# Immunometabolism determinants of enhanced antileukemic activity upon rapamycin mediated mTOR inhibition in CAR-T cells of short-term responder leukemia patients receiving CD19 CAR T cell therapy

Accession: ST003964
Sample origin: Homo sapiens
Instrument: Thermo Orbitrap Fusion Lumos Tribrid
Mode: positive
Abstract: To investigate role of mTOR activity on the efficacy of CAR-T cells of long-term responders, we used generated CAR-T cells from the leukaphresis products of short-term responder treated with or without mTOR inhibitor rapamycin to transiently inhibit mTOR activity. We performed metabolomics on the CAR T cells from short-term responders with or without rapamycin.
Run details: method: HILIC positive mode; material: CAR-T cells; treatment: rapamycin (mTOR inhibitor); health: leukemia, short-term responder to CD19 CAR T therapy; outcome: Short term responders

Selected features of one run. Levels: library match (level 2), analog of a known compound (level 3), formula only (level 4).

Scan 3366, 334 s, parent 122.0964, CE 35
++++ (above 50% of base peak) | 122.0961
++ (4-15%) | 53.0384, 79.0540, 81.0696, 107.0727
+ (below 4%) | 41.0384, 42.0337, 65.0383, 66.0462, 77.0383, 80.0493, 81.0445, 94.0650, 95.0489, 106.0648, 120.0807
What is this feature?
Ion C8H12N+, likely [M+H]+ of C8H11N; structure open.
Ranked candidates for C8H11N [M+H]+: 2,4,6-Trimethylpyridine, Cc1cc(C)nc(C)c1 (47%); 2,3,6-trimethylpyridine, Cc1ccc(C)c(C)n1 (15%); none of these (38%)
Peak assignments: 41.0384 C3H5+ (loss of C5H7N); 42.0337 C2H4N+ (loss of C6H8); 53.0384 C4H5+ (loss of C4H7N); 65.0383 C5H5+ (loss of C3H7N); 77.0383 C6H5+ (loss of C2H7N); 79.0540 C6H7+ (loss of C2H5N); 81.0696 C6H9+ (loss of C2H3N); 94.0650 C6H8N+ (loss of C2H4); 106.0648 C7H8N+ (loss of CH4); 107.0727 C7H9N+•; 122.0961 C8H12N+ (precursor)

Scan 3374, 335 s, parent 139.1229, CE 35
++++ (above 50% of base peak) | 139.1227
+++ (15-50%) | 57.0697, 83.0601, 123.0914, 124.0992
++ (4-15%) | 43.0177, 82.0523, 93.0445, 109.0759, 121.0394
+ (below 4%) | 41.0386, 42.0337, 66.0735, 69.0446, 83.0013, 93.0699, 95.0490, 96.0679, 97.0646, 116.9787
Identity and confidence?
The ion is C8H15N2+.
Ranked candidates: 5-tert-butyl-2-methyl-1H-imidazole, Cc1ncc(C(C)(C)C)[nH]1 as [M+H]+ (5%); C4mim, CCCCn1cc[n+](C)c1 as [M]+ (4%); 2-tert-butyl-1,4-dihydropyrazine, CC(C)(C)C1=CNC=CN1 as [M+H]+ (3%); none of these (88%)
Peak assignments: 41.0386 C3H5+ (loss of C5H10N2); 42.0337 C2H4N+ (loss of C6H11N); 57.0697 C4H9+ (loss of C4H6N2); 69.0446 C3H5N2+ (loss of C5H10); 83.0601 C4H7N2+ (loss of C4H8); 93.0699 C7H9+ (loss of CH6N2); 109.0759 C6H9N2+ (loss of C2H6); 123.0914 C7H11N2+ (loss of CH4); 139.1227 C8H15N2+ (precursor)

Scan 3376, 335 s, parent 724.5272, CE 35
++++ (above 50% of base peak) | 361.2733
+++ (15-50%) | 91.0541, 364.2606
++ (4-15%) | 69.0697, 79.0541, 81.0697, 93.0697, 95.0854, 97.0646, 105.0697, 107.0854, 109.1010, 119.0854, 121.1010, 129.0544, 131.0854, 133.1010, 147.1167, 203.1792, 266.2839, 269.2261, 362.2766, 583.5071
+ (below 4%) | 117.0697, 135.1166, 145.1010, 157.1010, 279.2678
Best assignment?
Lipid PE O-36:5 (C41H74NO7P, [M+H]+); chains and positions are not fixed.
Peak assignments: 69.0697 C5H9+; 79.0541 C6H7+; 81.0697 C6H9+; 91.0541 C7H7+; 93.0697 C7H9+; 95.0854 C7H11+; 97.0646 C6H9O+; 105.0697 C8H9+; 107.0854 C8H11+; 109.1010 C8H13+; 119.0854 C9H11+; 121.1010 C9H13+; 129.0544 C6H9O3+; 131.0854 C10H11+; 133.1010 C10H13+; 147.1167 C11H15+; 203.1792 C15H23+; 266.2839 C18H36N+; 269.2261 C20H29+; 361.2733 C23H37O3+; 364.2606 C18H39NO4P+; 583.5071 C39H67O3+ (loss of C2H8NO4P)

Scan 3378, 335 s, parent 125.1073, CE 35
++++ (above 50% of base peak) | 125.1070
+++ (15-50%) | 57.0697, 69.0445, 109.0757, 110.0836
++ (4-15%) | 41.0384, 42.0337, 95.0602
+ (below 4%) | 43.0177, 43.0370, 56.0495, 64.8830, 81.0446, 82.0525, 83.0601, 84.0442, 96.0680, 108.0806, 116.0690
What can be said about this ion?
The ion is C7H13N2+. Likely class: Azoles.
Peak assignments: 41.0384 C3H5+ (loss of C4H8N2); 42.0337 C2H4N+ (loss of C5H9N); 57.0697 C4H9+ (loss of C3H4N2); 69.0445 C3H5N2+ (loss of C4H8); 83.0601 C4H7N2+ (loss of C3H6); 95.0602 C5H7N2+ (loss of C2H6); 109.0757 C6H9N2+ (loss of CH4); 125.1070 C7H13N2+ (precursor)

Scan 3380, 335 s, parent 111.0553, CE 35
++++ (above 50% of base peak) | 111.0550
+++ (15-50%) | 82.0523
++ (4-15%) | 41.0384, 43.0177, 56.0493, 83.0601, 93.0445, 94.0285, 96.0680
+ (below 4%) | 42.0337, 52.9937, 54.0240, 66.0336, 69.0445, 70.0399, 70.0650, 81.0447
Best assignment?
Ion C5H7N2O+, likely [M+H]+ of C5H6N2O; structure open.
Ranked candidates for C5H6N2O [M+H]+: 2-amino-3-hydroxypyridine, Nc1ncccc1O (30%); 3-Hydroxy-4-aminopyridine, Nc1ccncc1O (11%); 3-amino-1H-pyridin-2-one, Nc1ccc[nH]c1=O (3%); none of these (56%)
Peak assignments: 41.0384 C3H5+ (loss of C2H2N2O); 42.0337 C2H4N+ (loss of C3H3NO); 43.0177 C2H3O+ (loss of C3H4N2); 56.0493 C3H6N+ (loss of C2HNO); 66.0336 C4H4N+ (loss of CH3NO); 69.0445 C3H5N2+ (loss of C2H2O); 81.0447 C4H5N2+ (loss of CH2O); 83.0601 C4H7N2+ (loss of CO); 93.0445 C5H5N2+ (loss of H2O); 94.0285 C5H4NO+ (loss of NH3); 111.0550 C5H7N2O+ (precursor)

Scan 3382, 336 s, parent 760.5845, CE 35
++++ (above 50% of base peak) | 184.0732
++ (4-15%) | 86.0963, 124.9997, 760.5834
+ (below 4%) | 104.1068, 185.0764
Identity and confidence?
Level 3: PC 34:1 | C42H82NO8P | [M+H]+. Only the total of carbons and double bonds is known.
Peak assignments: 86.0963 C5H12N+; 124.9997 C2H6O4P+; 184.0732 C5H15NO4P+; 760.5834 C42H83NO8P+ (precursor)

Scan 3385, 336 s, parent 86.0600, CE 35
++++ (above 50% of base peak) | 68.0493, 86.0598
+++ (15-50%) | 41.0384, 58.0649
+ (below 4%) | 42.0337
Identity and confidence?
Ion C4H8NO+, likely [M+H]+ of C4H7NO; structure open.
Peak assignments: 41.0384 C3H5+ (loss of CH3NO); 58.0649 C3H8N+ (loss of CO); 68.0493 C4H6N+ (loss of H2O); 86.0598 C4H8NO+ (precursor)

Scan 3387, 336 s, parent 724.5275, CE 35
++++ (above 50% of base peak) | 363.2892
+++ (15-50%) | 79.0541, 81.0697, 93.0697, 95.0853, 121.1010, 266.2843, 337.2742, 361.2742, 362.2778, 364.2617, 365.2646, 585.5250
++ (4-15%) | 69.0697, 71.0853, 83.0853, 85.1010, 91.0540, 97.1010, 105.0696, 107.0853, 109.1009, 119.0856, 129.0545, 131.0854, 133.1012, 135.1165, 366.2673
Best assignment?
The ion is C41H75NO7P+.
Peak assignments: 69.0697 C5H9+; 71.0853 C5H11+; 79.0541 C6H7+; 81.0697 C6H9+; 83.0853 C6H11+; 85.1010 C6H13+; 91.0540 C7H7+; 93.0697 C7H9+; 95.0853 C7H11+; 97.1010 C7H13+; 105.0696 C8H9+; 107.0853 C8H11+; 109.1009 C8H13+; 119.0856 C9H11+; 121.1010 C9H13+; 129.0545 C6H9O3+; 131.0854 C10H11+; 133.1012 C10H13+; 135.1165 C10H15+; 266.2843 C18H36N+; 363.2892 C23H39O3+; 364.2617 C25H34NO+

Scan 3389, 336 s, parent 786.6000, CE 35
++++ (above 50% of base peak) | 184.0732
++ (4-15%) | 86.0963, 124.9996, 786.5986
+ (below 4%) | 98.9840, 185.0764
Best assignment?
Level 3: PC 36:2 | C44H84NO8P | [M+H]+. Only the total of carbons and double bonds is known.
Peak assignments: 86.0963 C5H12N+; 124.9996 C2H6O4P+; 184.0732 C5H15NO4P+; 786.5986 C44H85NO8P+ (precursor)

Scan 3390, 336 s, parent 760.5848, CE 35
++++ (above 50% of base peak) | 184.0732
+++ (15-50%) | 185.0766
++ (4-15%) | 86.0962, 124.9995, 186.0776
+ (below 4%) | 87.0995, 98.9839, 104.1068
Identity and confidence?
[M+H]+ of PC 34:1, C42H82NO8P (rule-based lipid annotation). Sum composition; the individual chains are not resolved.
Peak assignments: 86.0962 C5H12N+; 124.9995 C2H6O4P+; 184.0732 C5H15NO4P+

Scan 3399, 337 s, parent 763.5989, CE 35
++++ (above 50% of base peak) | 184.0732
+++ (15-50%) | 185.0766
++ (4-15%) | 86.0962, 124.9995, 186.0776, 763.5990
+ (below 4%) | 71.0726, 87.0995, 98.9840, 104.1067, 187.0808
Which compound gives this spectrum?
No annotation.

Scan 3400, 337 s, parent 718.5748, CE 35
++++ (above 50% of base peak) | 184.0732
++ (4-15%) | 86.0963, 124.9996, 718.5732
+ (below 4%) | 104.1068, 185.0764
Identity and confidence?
[M+H]+ of PC O-32:1, C40H80NO7P (rule-based lipid annotation). Only the total of carbons and double bonds is known.
Peak assignments: 86.0963 C5H12N+; 124.9996 C2H6O4P+; 184.0732 C5H15NO4P+; 718.5732 C40H81NO7P+ (precursor)

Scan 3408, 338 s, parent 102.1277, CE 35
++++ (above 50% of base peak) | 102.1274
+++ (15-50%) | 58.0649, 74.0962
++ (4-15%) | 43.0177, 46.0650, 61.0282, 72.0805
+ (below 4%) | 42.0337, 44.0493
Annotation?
The ion is C6H16N+.
Peak assignments: 44.0493 C2H6N+ (loss of C4H10); 46.0650 C2H8N+ (loss of C4H8); 58.0649 C3H8N+ (loss of C3H8); 72.0805 C4H10N+ (loss of C2H6); 74.0962 C4H12N+ (loss of C2H4); 102.1274 C6H16N+ (precursor)

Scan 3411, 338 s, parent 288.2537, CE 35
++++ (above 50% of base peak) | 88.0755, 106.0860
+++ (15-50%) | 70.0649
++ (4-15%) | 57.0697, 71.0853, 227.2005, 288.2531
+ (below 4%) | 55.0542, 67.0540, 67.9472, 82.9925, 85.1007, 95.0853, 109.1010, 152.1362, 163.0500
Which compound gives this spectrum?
Level 2: Lauryl diethanolamide | C16H33NO3 | [M+H]+ | CCCCCCCCCCCC(=O)N(CCO)CCO Chain, branch and double-bond positions are not determined.
Peak assignments: 57.0697 C4H9+; 67.0540 C5H7+; 70.0649 C4H8N+; 71.0853 C5H11+; 85.1007 C6H13+; 88.0755 C4H10NO+; 95.0853 C7H11+ (loss of C9H23NO3); 106.0860 C4H12NO2+ (loss of C12H22O); 109.1010 C8H13+ (loss of C8H21NO3); 227.2005 C14H27O2+ (loss of C2H7NO); 288.2531 C16H34NO3+ (precursor)

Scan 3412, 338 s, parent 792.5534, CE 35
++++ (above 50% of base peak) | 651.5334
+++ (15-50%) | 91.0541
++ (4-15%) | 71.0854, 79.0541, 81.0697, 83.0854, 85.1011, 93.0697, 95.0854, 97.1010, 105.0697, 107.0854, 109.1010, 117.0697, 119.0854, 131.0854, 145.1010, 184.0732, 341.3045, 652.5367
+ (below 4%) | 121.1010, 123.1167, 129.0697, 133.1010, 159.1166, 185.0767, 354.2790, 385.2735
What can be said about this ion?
The ion is C45H79NO8P+.
Peak assignments: 71.0854 C5H11+; 79.0541 C6H7+; 81.0697 C6H9+; 83.0854 C6H11+; 85.1011 C6H13+; 91.0541 C7H7+; 93.0697 C7H9+; 95.0854 C7H11+; 97.1010 C7H13+; 105.0697 C8H9+; 107.0854 C8H11+; 109.1010 C8H13+; 117.0697 C9H9+; 119.0854 C9H11+; 131.0854 C10H11+; 145.1010 C11H13+; 184.0732 C5H15NO4P+; 341.3045 C21H41O3+; 651.5334 C43H71O4+ (loss of C2H8NO4P)

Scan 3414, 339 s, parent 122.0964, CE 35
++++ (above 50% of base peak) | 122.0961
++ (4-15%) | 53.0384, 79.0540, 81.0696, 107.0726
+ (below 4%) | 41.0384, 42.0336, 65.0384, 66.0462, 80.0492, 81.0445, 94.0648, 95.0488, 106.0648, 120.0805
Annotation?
Ion C8H12N+, likely [M+H]+ of C8H11N; structure open. Likely class: Pyridines and derivatives.
Ranked candidates for C8H11N [M+H]+: 2,4,6-Trimethylpyridine, Cc1cc(C)nc(C)c1 (47%); 2,3,6-trimethylpyridine, Cc1ccc(C)c(C)n1 (15%); none of these (38%)
Peak assignments: 41.0384 C3H5+ (loss of C5H7N); 42.0336 C2H4N+ (loss of C6H8); 53.0384 C4H5+ (loss of C4H7N); 65.0384 C5H5+ (loss of C3H7N); 79.0540 C6H7+ (loss of C2H5N); 81.0696 C6H9+ (loss of C2H3N); 94.0648 C6H8N+ (loss of C2H4); 106.0648 C7H8N+ (loss of CH4); 107.0726 C7H9N+•; 122.0961 C8H12N+ (precursor)

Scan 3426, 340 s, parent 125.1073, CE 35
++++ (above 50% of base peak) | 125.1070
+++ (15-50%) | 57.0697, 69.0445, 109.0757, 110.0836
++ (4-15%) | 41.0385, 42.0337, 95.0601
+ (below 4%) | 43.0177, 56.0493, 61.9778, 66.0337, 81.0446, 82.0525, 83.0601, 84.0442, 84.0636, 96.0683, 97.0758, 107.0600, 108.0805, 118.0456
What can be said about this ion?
The ion is C7H13N2+. Likely class: Azoles.
Peak assignments: 41.0385 C3H5+ (loss of C4H8N2); 42.0337 C2H4N+ (loss of C5H9N); 57.0697 C4H9+ (loss of C3H4N2); 69.0445 C3H5N2+ (loss of C4H8); 95.0601 C5H7N2+ (loss of C2H6); 109.0757 C6H9N2+ (loss of CH4); 125.1070 C7H13N2+ (precursor)

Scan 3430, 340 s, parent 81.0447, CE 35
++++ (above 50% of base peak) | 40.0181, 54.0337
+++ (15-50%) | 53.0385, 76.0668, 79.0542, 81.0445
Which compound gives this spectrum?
The ion is C4H5N2+.
Peak assignments: 40.0181 C2H2N+ (loss of C2H3N); 54.0337 C3H4N+ (loss of HCN); 81.0445 C4H5N2+ (precursor)

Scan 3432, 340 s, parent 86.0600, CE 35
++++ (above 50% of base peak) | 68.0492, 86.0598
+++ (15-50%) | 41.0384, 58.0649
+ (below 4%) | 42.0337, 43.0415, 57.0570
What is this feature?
Ion C4H8NO+, likely [M+H]+ of C4H7NO; structure open.
Peak assignments: 41.0384 C3H5+ (loss of CH3NO); 58.0649 C3H8N+ (loss of CO); 68.0492 C4H6N+ (loss of H2O); 86.0598 C4H8NO+ (precursor)

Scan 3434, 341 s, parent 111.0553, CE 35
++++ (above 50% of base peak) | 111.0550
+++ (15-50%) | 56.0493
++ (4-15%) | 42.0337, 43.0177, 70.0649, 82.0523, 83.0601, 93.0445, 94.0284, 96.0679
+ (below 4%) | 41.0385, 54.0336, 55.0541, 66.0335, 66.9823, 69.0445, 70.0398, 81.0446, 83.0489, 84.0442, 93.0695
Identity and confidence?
Ion C5H7N2O+, likely [M+H]+ of C5H6N2O; structure open.
Ranked candidates for C5H6N2O [M+H]+: 2-amino-3-hydroxypyridine, Nc1ncccc1O (30%); 3-Hydroxy-4-aminopyridine, Nc1ccncc1O (11%); 3-amino-1H-pyridin-2-one, Nc1ccc[nH]c1=O (3%); none of these (56%)
Peak assignments: 41.0385 C3H5+ (loss of C2H2N2O); 42.0337 C2H4N+ (loss of C3H3NO); 43.0177 C2H3O+ (loss of C3H4N2); 54.0336 C3H4N+ (loss of C2H3NO); 55.0541 C4H7+ (loss of CN2O); 56.0493 C3H6N+ (loss of C2HNO); 66.0335 C4H4N+ (loss of CH3NO); 69.0445 C3H5N2+ (loss of C2H2O); 81.0446 C4H5N2+ (loss of CH2O); 83.0601 C4H7N2+ (loss of CO); 84.0442 C4H6NO+ (loss of HCN); 93.0445 C5H5N2+ (loss of H2O); 94.0284 C5H4NO+ (loss of NH3); 111.0550 C5H7N2O+ (precursor)

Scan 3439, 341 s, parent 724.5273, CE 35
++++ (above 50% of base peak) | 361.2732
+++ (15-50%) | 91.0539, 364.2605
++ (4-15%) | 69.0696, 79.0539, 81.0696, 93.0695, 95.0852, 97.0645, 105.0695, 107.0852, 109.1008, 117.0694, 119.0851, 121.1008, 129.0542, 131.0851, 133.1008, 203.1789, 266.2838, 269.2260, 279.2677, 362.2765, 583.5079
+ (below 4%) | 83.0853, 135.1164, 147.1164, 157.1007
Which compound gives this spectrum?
Lipid PE O-36:5 (C41H74NO7P, [M+H]+); chains and positions are not fixed.
Peak assignments: 69.0696 C5H9+; 79.0539 C6H7+; 81.0696 C6H9+; 91.0539 C7H7+; 93.0695 C7H9+; 95.0852 C7H11+; 97.0645 C6H9O+; 105.0695 C8H9+; 107.0852 C8H11+; 109.1008 C8H13+; 117.0694 C9H9+; 119.0851 C9H11+; 121.1008 C9H13+; 129.0542 C6H9O3+; 131.0851 C10H11+; 133.1008 C10H13+; 203.1789 C15H23+; 266.2838 C18H36N+; 269.2260 C20H29+; 279.2677 C19H35O+; 361.2732 C23H37O3+; 364.2605 C18H39NO4P+; 583.5079 C39H67O3+ (loss of C2H8NO4P)

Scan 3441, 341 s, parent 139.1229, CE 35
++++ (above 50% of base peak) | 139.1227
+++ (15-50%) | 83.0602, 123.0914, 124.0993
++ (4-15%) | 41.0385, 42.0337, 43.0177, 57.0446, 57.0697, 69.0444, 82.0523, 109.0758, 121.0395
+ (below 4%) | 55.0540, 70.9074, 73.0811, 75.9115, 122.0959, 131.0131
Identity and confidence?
The ion is C8H15N2+.
Ranked candidates: 5-tert-butyl-2-methyl-1H-imidazole, Cc1ncc(C(C)(C)C)[nH]1 as [M+H]+ (5%); C4mim, CCCCn1cc[n+](C)c1 as [M]+ (4%); 2-tert-butyl-1,4-dihydropyrazine, CC(C)(C)C1=CNC=CN1 as [M+H]+ (3%); none of these (88%)
Peak assignments: 41.0385 C3H5+ (loss of C5H10N2); 42.0337 C2H4N+ (loss of C6H11N); 55.0540 C4H7+ (loss of C4H8N2); 57.0446 C2H5N2+ (loss of C6H10); 57.0697 C4H9+ (loss of C4H6N2); 69.0444 C3H5N2+ (loss of C5H10); 83.0602 C4H7N2+ (loss of C4H8); 109.0758 C6H9N2+ (loss of C2H6); 122.0959 C8H12N+ (loss of NH3); 123.0914 C7H11N2+ (loss of CH4); 139.1227 C8H15N2+ (precursor)
